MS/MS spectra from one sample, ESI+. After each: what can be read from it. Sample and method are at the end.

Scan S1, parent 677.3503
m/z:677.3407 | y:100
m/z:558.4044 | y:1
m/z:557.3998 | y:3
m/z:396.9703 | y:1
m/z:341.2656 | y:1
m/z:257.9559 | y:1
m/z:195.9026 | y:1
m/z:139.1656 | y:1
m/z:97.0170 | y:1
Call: Unknown. Elutes at 711 s.

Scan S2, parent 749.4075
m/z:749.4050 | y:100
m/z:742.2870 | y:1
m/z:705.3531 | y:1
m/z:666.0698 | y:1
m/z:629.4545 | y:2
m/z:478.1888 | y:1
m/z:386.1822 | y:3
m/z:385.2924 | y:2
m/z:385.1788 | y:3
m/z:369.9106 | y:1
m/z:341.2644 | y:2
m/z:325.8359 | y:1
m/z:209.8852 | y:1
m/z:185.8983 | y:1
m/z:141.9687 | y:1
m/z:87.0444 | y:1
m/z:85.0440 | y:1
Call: Unassigned. Elutes at 721 s.

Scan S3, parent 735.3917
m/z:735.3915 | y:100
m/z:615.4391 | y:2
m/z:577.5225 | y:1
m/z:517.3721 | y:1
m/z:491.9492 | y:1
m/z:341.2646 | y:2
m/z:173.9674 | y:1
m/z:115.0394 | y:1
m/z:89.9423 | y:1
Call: No annotation. Elutes at 730 s.

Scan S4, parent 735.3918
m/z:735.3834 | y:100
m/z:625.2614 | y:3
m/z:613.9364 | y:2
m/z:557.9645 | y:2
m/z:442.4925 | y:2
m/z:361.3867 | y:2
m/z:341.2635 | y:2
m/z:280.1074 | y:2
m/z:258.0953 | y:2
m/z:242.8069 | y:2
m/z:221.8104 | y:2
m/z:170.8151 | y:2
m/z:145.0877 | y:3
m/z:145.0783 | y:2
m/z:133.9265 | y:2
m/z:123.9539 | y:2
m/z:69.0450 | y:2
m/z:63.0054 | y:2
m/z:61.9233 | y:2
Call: Unassigned. Elutes at 755 s.

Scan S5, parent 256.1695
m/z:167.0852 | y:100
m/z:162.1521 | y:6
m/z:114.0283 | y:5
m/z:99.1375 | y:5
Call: Ion formula C17H22NO+; adduct and structure open. Estimated probability 0.92. Elutes at 891 s.

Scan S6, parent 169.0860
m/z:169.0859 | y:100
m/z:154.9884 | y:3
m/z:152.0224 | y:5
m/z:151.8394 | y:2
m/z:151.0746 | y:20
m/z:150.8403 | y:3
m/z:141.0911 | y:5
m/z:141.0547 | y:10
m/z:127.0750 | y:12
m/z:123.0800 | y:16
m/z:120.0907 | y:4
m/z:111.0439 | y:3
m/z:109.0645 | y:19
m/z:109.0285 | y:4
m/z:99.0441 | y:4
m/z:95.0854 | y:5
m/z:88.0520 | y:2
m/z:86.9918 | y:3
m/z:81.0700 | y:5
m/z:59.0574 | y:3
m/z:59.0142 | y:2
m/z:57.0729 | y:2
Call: Assigned ions: 151.0746 C9H11O2+, 141.0547 C7H9O3+, 127.0750 C7H11O2+, 123.0800 C8H11O+, 109.0645 C7H9O+, 95.0854 C7H11+. C9H13O3+; most likely C9H12O3 as [M+H]+. No structure assigned. Estimated probability 0.82. Elutes at 903 s.
Chance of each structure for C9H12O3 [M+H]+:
3-methyl-2-(3-oxobutyl)-2H-furan-5-one, CC(=O)CCC1OC(=O)C=C1C (0.11)
3,5-dimethyl-5-(2-oxopropyl)furan-2-one, CC(=O)CC1(C)C=C(C)C(=O)O1 (0.04)
8-oxaspiro[4.5]decane-7,9-dione, O=C1CC2(CCCC2)CC(=O)O1 (0.03)
other (0.82)

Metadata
Source given for the study: environmental samples
Mass spectrometer: LTQ Orbitrap Elite
Site: Border Field
Method: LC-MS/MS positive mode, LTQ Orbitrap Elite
Latitude and longitude as deposited: 32.54 N, 117.12 W
Material: aerosol
Setting: coastal air
Project: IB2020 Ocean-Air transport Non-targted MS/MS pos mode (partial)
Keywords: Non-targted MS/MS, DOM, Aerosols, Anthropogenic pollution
